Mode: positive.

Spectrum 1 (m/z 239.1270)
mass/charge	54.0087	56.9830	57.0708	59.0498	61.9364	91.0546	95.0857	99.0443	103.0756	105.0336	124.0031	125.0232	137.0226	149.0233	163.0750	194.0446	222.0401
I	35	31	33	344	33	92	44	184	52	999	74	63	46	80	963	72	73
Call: Ion C13H19O4+, likely [M+H]+ of C13H18O4; structure open. Confidence 0.96. Elutes at 304 s.
Assigned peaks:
- 59.0498 C3H7O+
- 91.0546 C7H7+
- 95.0857 C7H11+
- 99.0443 C5H7O2+
- 103.0756 C5H11O2+
- 105.0336 C7H5O+
- 125.0232 C6H5O3+
- 137.0226 C7H5O3+
- 163.0750 C10H11O2+
Structure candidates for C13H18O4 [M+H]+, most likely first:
- 0.14 2-[2-(2-methoxyethoxy)ethoxy]-1-phenylethanone, COCCOCCOCC(=O)c1ccccc1
- 0.09 1-(2-hydroxypropoxy)propan-2-yl benzoate, CC(O)COCC(C)OC(=O)c1ccccc1
- 0.77 none of these

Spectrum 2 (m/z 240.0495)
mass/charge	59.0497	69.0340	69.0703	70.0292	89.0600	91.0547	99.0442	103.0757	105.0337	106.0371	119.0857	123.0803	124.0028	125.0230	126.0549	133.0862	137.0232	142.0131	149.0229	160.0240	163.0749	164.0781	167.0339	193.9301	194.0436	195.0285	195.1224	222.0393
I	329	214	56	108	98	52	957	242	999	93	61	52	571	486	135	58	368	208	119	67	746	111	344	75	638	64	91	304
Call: Ion C10H10NO6+, likely [M+H]+ of C10H9NO6; structure open. Confidence 0.94. Elutes at 271 s.
Assigned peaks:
- 69.0340 C4H5O+
- 70.0292 C3H4NO+
- 91.0547 C7H7+
- 99.0442 C5H7O2+
- 105.0337 C7H5O+
- 125.0230 C6H5O3+
- 126.0549 C6H8NO2+
- 137.0232 C7H5O3+
- 142.0131 C5H4NO4+
- 149.0229 C8H5O3+
- 160.0240 C5H6NO5+
- 167.0339 C8H7O4+
- 195.0285 C9H7O5+
- 222.0393 C10H8NO5+

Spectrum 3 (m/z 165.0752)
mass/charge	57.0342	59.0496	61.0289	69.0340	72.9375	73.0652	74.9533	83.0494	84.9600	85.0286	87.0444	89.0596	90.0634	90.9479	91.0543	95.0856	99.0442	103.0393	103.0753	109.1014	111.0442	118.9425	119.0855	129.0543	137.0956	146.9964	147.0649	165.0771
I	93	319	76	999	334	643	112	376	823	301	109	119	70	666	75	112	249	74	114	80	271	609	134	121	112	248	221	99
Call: Ion C6H13O5+, likely [M+H]+ of C6H12O5; structure open. Confidence 0.95. Elutes at 288 s.
Assigned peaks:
- 57.0342 C3H5O+
- 59.0496 C3H7O+
- 61.0289 C2H5O2+
- 69.0340 C4H5O+
- 73.0652 C4H9O+
- 83.0494 C5H7O+
- 85.0286 C4H5O2+
- 87.0444 C4H7O2+
- 89.0596 C4H9O2+
- 99.0442 C5H7O2+
- 103.0393 C4H7O3+
- 103.0753 C5H11O2+
- 111.0442 C6H7O2+
- 129.0543 C6H9O3+
- 147.0649 C6H11O4+
- 165.0771 C6H13O5+ precursor

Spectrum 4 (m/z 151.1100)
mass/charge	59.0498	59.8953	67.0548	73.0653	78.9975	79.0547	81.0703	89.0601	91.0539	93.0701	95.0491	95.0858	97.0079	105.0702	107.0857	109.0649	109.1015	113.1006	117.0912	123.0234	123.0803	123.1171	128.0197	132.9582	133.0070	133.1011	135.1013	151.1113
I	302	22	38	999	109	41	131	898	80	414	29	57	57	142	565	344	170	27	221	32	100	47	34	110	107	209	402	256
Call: The ion is C10H15O+. Confidence 0.92. Elutes at 291 s.
Assigned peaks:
- 59.0498 C3H7O+
- 73.0653 C4H9O+
- 79.0547 C6H7+
- 81.0703 C6H9+
- 91.0539 C7H7+
- 93.0701 C7H9+
- 95.0858 C7H11+
- 105.0702 C8H9+
- 107.0857 C8H11+
- 109.0649 C7H9O+
- 109.1015 C8H13+
- 123.0803 C8H11O+
- 123.1171 C9H15+
- 133.1011 C10H13+
- 151.1113 C10H15O+ precursor

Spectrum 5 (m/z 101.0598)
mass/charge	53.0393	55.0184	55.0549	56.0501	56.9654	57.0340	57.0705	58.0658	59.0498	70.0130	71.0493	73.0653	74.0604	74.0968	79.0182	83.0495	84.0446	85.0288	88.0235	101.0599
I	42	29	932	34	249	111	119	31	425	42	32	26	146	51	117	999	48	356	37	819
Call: The ion is C5H9O2+. Confidence 1.00. Elutes at 273 s.
Assigned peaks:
- 53.0393 C4H5+
- 55.0549 C4H7+
- 57.0340 C3H5O+
- 57.0705 C4H9+
- 59.0498 C3H7O+
- 83.0495 C5H7O+
- 85.0288 C4H5O2+
- 101.0599 C5H9O2+ precursor

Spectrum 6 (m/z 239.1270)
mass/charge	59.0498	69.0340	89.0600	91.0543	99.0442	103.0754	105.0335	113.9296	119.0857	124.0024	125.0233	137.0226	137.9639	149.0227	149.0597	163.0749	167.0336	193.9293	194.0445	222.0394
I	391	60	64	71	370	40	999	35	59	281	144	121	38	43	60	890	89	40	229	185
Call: Ion C13H19O4+, likely [M+H]+ of C13H18O4; structure open. Confidence 0.94. Elutes at 281 s.
Assigned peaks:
- 59.0498 C3H7O+
- 69.0340 C4H5O+
- 89.0600 C4H9O2+
- 91.0543 C7H7+
- 99.0442 C5H7O2+
- 105.0335 C7H5O+
- 119.0857 C9H11+
- 125.0233 C6H5O3+
- 137.0226 C7H5O3+
- 149.0597 C9H9O2+
- 163.0749 C10H11O2+
- 167.0336 C8H7O4+
Structure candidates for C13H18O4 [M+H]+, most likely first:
- 0.14 2-[2-(2-methoxyethoxy)ethoxy]-1-phenylethanone, COCCOCCOCC(=O)c1ccccc1
- 0.09 1-(2-hydroxypropoxy)propan-2-yl benzoate, CC(O)COCC(C)OC(=O)c1ccccc1
- 0.77 none of these

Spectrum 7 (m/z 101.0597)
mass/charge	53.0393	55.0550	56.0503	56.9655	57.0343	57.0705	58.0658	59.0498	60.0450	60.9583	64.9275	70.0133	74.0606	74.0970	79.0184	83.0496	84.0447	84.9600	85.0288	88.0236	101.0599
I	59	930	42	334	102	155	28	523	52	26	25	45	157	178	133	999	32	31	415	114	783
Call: Ion C5H9O2+, likely [M+H]+ of C5H8O2; structure open. Confidence 0.99. Elutes at 284 s.
Assigned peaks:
- 53.0393 C4H5+
- 55.0550 C4H7+
- 57.0343 C3H5O+
- 57.0705 C4H9+
- 59.0498 C3H7O+
- 83.0496 C5H7O+
- 85.0288 C4H5O2+
- 101.0599 C5H9O2+ precursor
Structure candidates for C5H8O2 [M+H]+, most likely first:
- 0.35 Acetylacetone, CC(=O)CC(C)=O
- 0.10 4-Oxopentanal, CC(=O)CCC=O
- 0.09 Glutaraldehyde, O=CCCCC=O
- 0.46 none of these

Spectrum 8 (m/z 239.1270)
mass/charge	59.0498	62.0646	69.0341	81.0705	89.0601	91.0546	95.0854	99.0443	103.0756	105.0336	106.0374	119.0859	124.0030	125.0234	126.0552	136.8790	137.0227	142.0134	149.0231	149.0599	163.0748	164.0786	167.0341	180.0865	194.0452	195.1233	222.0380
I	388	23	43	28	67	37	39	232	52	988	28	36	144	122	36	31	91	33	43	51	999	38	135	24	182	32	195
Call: Ion C13H19O4+, likely [M+H]+ of C13H18O4; structure open. Confidence 0.95. Elutes at 293 s.
Assigned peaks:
- 59.0498 C3H7O+
- 69.0341 C4H5O+
- 89.0601 C4H9O2+
- 99.0443 C5H7O2+
- 103.0756 C5H11O2+
- 105.0336 C7H5O+
- 125.0234 C6H5O3+
- 137.0227 C7H5O3+
- 149.0599 C9H9O2+
- 163.0748 C10H11O2+
- 167.0341 C8H7O4+
Structure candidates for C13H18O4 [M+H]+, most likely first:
- 0.14 2-[2-(2-methoxyethoxy)ethoxy]-1-phenylethanone, COCCOCCOCC(=O)c1ccccc1
- 0.09 1-(2-hydroxypropoxy)propan-2-yl benzoate, CC(O)COCC(C)OC(=O)c1ccccc1
- 0.77 none of these

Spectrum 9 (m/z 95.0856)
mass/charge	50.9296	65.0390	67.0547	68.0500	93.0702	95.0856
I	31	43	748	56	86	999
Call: The ion is C7H11+. Confidence 0.99. Elutes at 274 s.
Assigned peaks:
- 65.0390 C5H5+
- 67.0547 C5H7+
- 95.0856 C7H11+ precursor

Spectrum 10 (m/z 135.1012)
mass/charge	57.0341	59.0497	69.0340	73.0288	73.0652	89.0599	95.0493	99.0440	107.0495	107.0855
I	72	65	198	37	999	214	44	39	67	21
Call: The ion is C6H15O3+. Class: Organooxygen compounds. Confidence 1.00. Elutes at 295 s.
Assigned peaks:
- 57.0341 C3H5O+
- 59.0497 C3H7O+
- 69.0340 C4H5O+
- 73.0652 C4H9O+
- 89.0599 C4H9O2+

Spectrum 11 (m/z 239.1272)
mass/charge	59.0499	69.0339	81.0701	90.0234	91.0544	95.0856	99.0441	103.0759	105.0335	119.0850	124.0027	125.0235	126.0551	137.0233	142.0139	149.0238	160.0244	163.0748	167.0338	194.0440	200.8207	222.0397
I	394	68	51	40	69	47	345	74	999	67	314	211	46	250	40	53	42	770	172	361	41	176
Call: Ion C13H19O4+, likely [M+H]+ of C13H18O4; structure open. Confidence 0.98. Elutes at 270 s.
Assigned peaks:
- 59.0499 C3H7O+
- 69.0339 C4H5O+
- 81.0701 C6H9+
- 91.0544 C7H7+
- 95.0856 C7H11+
- 99.0441 C5H7O2+
- 103.0759 C5H11O2+
- 105.0335 C7H5O+
- 119.0850 C9H11+
- 125.0235 C6H5O3+
- 137.0233 C7H5O3+
- 163.0748 C10H11O2+
- 167.0338 C8H7O4+
Structure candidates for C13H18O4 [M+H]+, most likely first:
- 0.16 1-(2-hydroxypropoxy)propan-2-yl benzoate, CC(O)COCC(C)OC(=O)c1ccccc1
- 0.04 2-(2-hydroxypropoxy)propyl benzoate, CC(O)COC(C)COC(=O)c1ccccc1
- 0.04 2-(1-methoxyethoxy)ethyl 2-phenylacetate, COC(C)OCCOC(=O)Cc1ccccc1
- 0.03 2-(2-methoxyethoxy)ethyl 2-phenylacetate, COCCOCCOC(=O)Cc1ccccc1
- 0.73 none of these

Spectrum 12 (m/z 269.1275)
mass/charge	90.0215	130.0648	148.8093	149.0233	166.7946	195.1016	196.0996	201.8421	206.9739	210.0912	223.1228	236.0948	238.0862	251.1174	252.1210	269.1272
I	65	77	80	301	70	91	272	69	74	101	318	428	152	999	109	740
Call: Ion C16H17N2O2+, likely [M+H]+ of C16H16N2O2; structure open. Confidence 0.85. Elutes at 277 s.
Assigned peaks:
- 130.0648 C9H8N+
- 196.0996 C13H12N2+•
- 210.0912 C14H12NO+
- 223.1228 C15H15N2+
- 236.0948 C15H12N2O+•
- 238.0862 C15H12NO2+
- 251.1174 C16H15N2O+
- 269.1272 C16H17N2O2+ precursor
Structure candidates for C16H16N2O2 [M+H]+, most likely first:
- 0.14 Rugulovasine B, CNC1Cc2c[nH]c3cccc(c23)C12C=C(C)C(=O)O2
- 0.14 CC1=CC2(O)c3cccc4[nH]cc(c34)CC2N(C)C1=O
- 0.03 CN1CC(C(=O)O)=CC2c3cccc4[nH]cc(c34)CC21
- 0.69 none of these

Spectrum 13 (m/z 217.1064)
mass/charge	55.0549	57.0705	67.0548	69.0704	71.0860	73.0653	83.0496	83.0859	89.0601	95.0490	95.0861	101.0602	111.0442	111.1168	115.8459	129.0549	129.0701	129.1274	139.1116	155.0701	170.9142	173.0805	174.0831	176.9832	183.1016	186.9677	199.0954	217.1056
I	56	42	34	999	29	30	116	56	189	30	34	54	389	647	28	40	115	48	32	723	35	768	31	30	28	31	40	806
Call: Ion C10H17O5+, likely [M+H]+ of C10H16O5; structure open. Confidence 0.88. Elutes at 290 s.
Assigned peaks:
- 55.0549 C4H7+
- 57.0705 C4H9+
- 69.0704 C5H9+
- 83.0496 C5H7O+
- 83.0859 C6H11+
- 89.0601 C4H9O2+
- 101.0602 C5H9O2+
- 111.0442 C6H7O2+
- 111.1168 C8H15+
- 129.0549 C6H9O3+
- 129.1274 C8H17O+
- 155.0701 C8H11O3+
- 173.0805 C8H13O4+
- 217.1056 C10H17O5+ precursor
Structure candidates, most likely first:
- 0.30 Lactone G (AA-DEG), O=C1CCCCC(=O)OCCOCCO1 as [M+H]+
- 0.10 bis(2-hydroxyethyl) hexanedioate, O=C(CCCCC(=O)OCCO)OCCO as [M+H-H2O]+
- 0.03 6-[2-(2-hydroxyethoxy)ethoxy]-6-oxohexanoic acid, O=C(O)CCCCC(=O)OCCOCCO as [M+H-H2O]+
- 0.57 none of these

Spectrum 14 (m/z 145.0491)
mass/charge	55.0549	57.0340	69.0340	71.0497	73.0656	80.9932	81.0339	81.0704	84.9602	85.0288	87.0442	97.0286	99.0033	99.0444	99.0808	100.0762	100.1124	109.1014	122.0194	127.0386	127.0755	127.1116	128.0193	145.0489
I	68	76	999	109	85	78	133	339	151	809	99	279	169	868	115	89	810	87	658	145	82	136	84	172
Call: The ion is C6H9O4+. Confidence 0.99. Elutes at 269 s.
Assigned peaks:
- 55.0549 C4H7+
- 57.0340 C3H5O+
- 69.0340 C4H5O+
- 71.0497 C4H7O+
- 73.0656 C4H9O+
- 81.0339 C5H5O+
- 85.0288 C4H5O2+
- 87.0442 C4H7O2+
- 97.0286 C5H5O2+
- 99.0444 C5H7O2+
- 127.0386 C6H7O3+
- 145.0489 C6H9O4+ precursor

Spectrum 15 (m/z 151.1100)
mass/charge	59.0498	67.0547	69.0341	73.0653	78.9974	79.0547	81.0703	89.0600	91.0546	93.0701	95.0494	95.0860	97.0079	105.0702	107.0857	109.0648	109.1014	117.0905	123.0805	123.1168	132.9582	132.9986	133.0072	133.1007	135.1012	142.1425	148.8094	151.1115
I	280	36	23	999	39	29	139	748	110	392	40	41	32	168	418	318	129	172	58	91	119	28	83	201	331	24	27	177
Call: The ion is C10H15O+. Confidence 0.92. Elutes at 280 s.
Assigned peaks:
- 59.0498 C3H7O+
- 73.0653 C4H9O+
- 81.0703 C6H9+
- 91.0546 C7H7+
- 93.0701 C7H9+
- 95.0494 C6H7O+
- 95.0860 C7H11+
- 105.0702 C8H9+
- 107.0857 C8H11+
- 109.0648 C7H9O+
- 109.1014 C8H13+
- 123.0805 C8H11O+
- 123.1168 C9H15+
- 133.1007 C10H13+
- 151.1115 C10H15O+ precursor

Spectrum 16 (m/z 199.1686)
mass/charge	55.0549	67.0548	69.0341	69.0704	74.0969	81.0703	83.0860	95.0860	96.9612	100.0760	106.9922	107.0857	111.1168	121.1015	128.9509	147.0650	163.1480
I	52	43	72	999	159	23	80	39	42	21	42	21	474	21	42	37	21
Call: The ion is C12H23O2+. Confidence 1.00. Elutes at 275 s.
Assigned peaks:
- 55.0549 C4H7+
- 67.0548 C5H7+
- 69.0341 C4H5O+
- 69.0704 C5H9+
- 83.0860 C6H11+
- 111.1168 C8H15+

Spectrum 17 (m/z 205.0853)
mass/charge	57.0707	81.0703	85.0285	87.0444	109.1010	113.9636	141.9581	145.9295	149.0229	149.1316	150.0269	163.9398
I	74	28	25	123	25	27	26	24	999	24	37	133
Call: The ion is C12H13O3+. Confidence 1.00. Elutes at 276 s.
Assigned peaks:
- 57.0707 C4H9+
- 87.0444 C4H7O2+
- 149.0229 C8H5O3+

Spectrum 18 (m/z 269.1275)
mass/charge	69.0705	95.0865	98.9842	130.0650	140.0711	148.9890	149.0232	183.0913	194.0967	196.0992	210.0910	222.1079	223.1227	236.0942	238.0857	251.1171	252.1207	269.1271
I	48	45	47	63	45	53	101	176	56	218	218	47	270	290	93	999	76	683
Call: Ion C16H17N2O2+, likely [M+H]+ of C16H16N2O2; structure open. Confidence 0.86. Elutes at 287 s.
Assigned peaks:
- 69.0705 C5H9+
- 95.0865 C7H11+
- 130.0650 C9H8N+
- 140.0711 C7H10NO2+
- 183.0913 C12H11N2+
- 194.0967 C14H12N+
- 196.0992 C13H12N2+•
- 210.0910 C14H12NO+
- 223.1227 C15H15N2+
- 236.0942 C15H12N2O+•
- 238.0857 C15H12NO2+
- 251.1171 C16H15N2O+
- 269.1271 C16H17N2O2+ precursor
Structure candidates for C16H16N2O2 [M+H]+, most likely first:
- 0.48 Rugulovasine B, CNC1Cc2c[nH]c3cccc(c23)C12C=C(C)C(=O)O2
- 0.17 CC1=CC2(O)c3cccc4[nH]cc(c34)CC2N(C)C1=O
- 0.35 none of these

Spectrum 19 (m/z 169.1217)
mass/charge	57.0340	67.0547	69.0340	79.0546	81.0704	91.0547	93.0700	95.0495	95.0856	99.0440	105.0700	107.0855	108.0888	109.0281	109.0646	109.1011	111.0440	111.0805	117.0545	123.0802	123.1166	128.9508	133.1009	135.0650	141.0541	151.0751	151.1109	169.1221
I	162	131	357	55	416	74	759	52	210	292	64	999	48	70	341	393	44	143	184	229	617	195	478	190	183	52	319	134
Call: Ion C10H17O2+, likely [M+H]+ of C10H16O2; structure open. Confidence 0.92. Elutes at 288 s.
Assigned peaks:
- 57.0340 C3H5O+
- 67.0547 C5H7+
- 69.0340 C4H5O+
- 79.0546 C6H7+
- 81.0704 C6H9+
- 91.0547 C7H7+
- 93.0700 C7H9+
- 95.0495 C6H7O+
- 95.0856 C7H11+
- 99.0440 C5H7O2+
- 105.0700 C8H9+
- 107.0855 C8H11+
- 109.0646 C7H9O+
- 109.1011 C8H13+
- 111.0440 C6H7O2+
- 111.0805 C7H11O+
- 123.0802 C8H11O+
- 123.1166 C9H15+
- 133.1009 C10H13+
- 151.1109 C10H15O+
- 169.1221 C10H17O2+ precursor

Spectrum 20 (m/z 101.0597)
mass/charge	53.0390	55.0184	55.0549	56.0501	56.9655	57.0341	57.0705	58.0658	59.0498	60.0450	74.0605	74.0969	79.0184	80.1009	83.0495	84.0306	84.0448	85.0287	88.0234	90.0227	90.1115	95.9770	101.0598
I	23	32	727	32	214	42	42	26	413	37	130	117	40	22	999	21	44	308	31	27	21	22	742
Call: Ion C5H9O2+, likely [M+H]+ of C5H8O2; structure open. Confidence 0.99. Elutes at 295 s.
Assigned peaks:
- 55.0549 C4H7+
- 57.0341 C3H5O+
- 57.0705 C4H9+
- 59.0498 C3H7O+
- 83.0495 C5H7O+
- 85.0287 C4H5O2+
- 101.0598 C5H9O2+ precursor
Structure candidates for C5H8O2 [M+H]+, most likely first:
- 0.35 Acetylacetone, CC(=O)CC(C)=O
- 0.10 4-Oxopentanal, CC(=O)CCC=O
- 0.09 Glutaraldehyde, O=CCCCC=O
- 0.46 none of these

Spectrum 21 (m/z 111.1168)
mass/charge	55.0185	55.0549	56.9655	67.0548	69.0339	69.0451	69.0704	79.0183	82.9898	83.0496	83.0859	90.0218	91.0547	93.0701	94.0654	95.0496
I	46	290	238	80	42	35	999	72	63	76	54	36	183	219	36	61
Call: The ion is C8H15+. Confidence 1.00. Elutes at 303 s.
Assigned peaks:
- 55.0549 C4H7+
- 67.0548 C5H7+
- 69.0704 C5H9+
- 83.0859 C6H11+

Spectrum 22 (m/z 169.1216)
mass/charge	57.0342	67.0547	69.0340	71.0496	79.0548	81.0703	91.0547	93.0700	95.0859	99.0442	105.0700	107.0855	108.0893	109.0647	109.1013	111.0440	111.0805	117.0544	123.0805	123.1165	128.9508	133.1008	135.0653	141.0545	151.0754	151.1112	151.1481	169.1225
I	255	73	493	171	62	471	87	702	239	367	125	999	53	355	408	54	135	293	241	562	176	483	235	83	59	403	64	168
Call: The ion is C10H17O2+. Confidence 1.00. Elutes at 275 s.
Assigned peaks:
- 57.0342 C3H5O+
- 67.0547 C5H7+
- 69.0340 C4H5O+
- 71.0496 C4H7O+
- 79.0548 C6H7+
- 81.0703 C6H9+
- 91.0547 C7H7+
- 93.0700 C7H9+
- 95.0859 C7H11+
- 99.0442 C5H7O2+
- 105.0700 C8H9+
- 107.0855 C8H11+
- 109.0647 C7H9O+
- 109.1013 C8H13+
- 111.0440 C6H7O2+
- 111.0805 C7H11O+
- 123.0805 C8H11O+
- 123.1165 C9H15+
- 133.1008 C10H13+
- 151.1112 C10H15O+
- 169.1225 C10H17O2+ precursor

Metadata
Organisms in the study include: Bacteria, Fungi
Mass spectrometer: Q Exactive Plus
Setting: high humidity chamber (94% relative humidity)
Material: building material coupon swab
Data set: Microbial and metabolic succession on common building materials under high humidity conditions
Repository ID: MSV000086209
